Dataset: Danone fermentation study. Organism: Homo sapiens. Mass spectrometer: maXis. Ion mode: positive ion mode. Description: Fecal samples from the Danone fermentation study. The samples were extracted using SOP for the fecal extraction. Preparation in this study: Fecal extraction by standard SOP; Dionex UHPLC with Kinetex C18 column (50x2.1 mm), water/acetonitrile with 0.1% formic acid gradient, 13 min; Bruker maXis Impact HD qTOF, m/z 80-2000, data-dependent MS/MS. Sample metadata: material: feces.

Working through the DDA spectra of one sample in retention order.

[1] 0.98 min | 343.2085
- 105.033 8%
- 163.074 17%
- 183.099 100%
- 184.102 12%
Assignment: Composition C16H32NaO6+; not identified further.
Peaks: 183.099: C8H16NaO3+ loss of C8H16O3 | 163.074: C10H11O2+ loss of C6H21NaO4 | 105.033: C7H5O+

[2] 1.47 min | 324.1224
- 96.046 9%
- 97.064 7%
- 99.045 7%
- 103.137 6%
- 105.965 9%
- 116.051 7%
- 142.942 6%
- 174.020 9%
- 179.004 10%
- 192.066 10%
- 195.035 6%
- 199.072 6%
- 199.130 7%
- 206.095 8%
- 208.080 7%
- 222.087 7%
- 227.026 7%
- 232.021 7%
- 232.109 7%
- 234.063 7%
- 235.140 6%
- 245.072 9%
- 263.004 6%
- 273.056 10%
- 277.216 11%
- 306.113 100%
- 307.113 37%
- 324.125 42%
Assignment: Composition C19H18NO4+; not identified further.
Peaks: 324.125: C19H18NO4+ precursor | 306.113: C19H16NO3+ loss of H2O | 192.066: C10H10NO3+ loss of C9H8O | 99.045: C5H7O2+ | 97.064: C6H9O+

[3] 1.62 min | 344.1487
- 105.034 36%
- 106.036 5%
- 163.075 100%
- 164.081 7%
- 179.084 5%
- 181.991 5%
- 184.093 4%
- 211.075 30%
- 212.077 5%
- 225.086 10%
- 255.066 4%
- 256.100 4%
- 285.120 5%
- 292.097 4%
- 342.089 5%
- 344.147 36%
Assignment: Composition C19H22NO5+; not identified further.
Peaks: 344.147: C19H22NO5+ precursor | 292.097: C18H14NO3+ loss of CH8O2 | 211.075: C14H11O2+ loss of C5H11NO3 | 179.084: C14H11+ loss of C5H11NO5 | 163.075: C10H11O2+ loss of C9H11NO3 | 105.034: C7H5O+

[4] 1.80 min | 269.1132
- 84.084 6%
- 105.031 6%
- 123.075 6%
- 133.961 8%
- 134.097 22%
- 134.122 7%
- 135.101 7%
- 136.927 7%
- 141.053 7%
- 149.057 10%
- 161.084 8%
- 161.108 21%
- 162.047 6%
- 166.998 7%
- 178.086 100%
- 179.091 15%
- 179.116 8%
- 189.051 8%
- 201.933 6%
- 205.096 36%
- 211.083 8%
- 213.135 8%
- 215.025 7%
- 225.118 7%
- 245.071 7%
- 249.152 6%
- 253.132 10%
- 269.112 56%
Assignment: Composition C12H17N2O5+; not identified further.
Peaks: 269.112: C12H17N2O5+ precursor | 178.086: C10H12NO2+ loss of C2H5NO3 | 161.108: C10H13N2+ loss of C2H4O5 | 134.097: C9H12N+ loss of C3H5NO5 | 123.075: C3H11N2O3+ loss of C9H6O2

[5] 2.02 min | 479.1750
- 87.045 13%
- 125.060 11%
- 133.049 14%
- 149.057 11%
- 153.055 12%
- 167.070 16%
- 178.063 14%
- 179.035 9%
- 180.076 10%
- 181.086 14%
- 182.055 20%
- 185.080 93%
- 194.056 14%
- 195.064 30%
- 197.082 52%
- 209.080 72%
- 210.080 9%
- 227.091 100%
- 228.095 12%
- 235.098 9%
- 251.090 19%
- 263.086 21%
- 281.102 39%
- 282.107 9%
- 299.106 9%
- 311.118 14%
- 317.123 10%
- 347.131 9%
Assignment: Formula C20H30O13, ion [M+H]+. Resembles Kelampayoside A (COc1cc(OC2OC(COC3OCC(O)(CO)C3O)C(O)C(O)C2O)cc(OC)c1OC) but not peak for peak; possibly an isomer. Compound class: Organic oxygen compounds / Organooxygen compounds.
Peaks: 281.102: C14H17O6+ loss of C6H14O7 | 227.091: C11H15O5+ | 209.080: C11H13O4+ | 195.064: C10H11O4+ | 185.080: C9H13O4+ | 181.086: C10H13O3+ | 178.063: C10H10O3+• | 167.070: C9H11O3+ | 153.055: C8H9O3+ | 133.049: C5H9O4+ | 125.060: C7H9O2+

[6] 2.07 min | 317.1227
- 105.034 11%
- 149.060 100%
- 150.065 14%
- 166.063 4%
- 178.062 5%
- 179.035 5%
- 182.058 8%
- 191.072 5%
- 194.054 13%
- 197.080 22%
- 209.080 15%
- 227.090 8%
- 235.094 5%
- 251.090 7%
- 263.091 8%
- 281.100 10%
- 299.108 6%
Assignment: Composition C14H21O8+; not identified further. May be an in-source fragment.
Peaks: 281.100: C14H17O6+ loss of 2 H2O | 263.091: C14H15O5+ loss of 3 H2O | 251.090: C13H15O5+ loss of CH6O3 | 227.090: C11H15O5+ loss of C3H6O3 | 209.080: C11H13O4+ loss of C3H8O4 | 197.080: C10H13O4+ loss of C4H8O4 | 149.060: C9H9O2+ loss of C5H12O6 | 105.034: C7H5O+

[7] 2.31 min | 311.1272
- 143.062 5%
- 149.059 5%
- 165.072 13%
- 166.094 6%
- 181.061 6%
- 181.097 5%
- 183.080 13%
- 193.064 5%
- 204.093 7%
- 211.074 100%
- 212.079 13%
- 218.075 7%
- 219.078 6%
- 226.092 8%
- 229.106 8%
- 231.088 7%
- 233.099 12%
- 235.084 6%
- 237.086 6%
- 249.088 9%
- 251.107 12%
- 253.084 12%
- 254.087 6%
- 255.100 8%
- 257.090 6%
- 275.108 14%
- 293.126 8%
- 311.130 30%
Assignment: Composition C19H19O4+; not identified further.
Peaks: 311.130: C19H19O4+ precursor | 251.107: C17H15O2+ loss of C2H4O2 | 211.074: C14H11O2+ loss of C5H8O2 | 193.064: C14H9O+ loss of C5H10O3 | 183.080: C13H11O+ loss of C6H8O3 | 149.059: C9H9O2+ loss of C10H10O2

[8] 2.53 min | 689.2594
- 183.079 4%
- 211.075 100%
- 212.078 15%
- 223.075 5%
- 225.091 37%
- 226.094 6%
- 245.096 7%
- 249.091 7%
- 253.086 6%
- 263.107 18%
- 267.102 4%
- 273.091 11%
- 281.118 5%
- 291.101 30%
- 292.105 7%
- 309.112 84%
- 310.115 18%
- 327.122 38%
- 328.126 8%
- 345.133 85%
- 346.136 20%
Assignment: Composition C38H41O12+; not identified further.
Peaks: 345.133: C19H21O6+ | 327.122: C19H19O5+ | 309.112: C19H17O4+ | 291.101: C19H15O3+ | 281.118: C18H17O3+ | 273.091: C19H13O2+ | 267.102: C17H15O3+ | 263.107: C18H15O2+ | 253.086: C16H13O3+ | 249.091: C17H13O2+ | 245.096: C18H13O+ | 225.091: C15H13O2+ | 223.075: C15H11O2+ | 211.075: C14H11O2+ | 183.079: C13H11O+
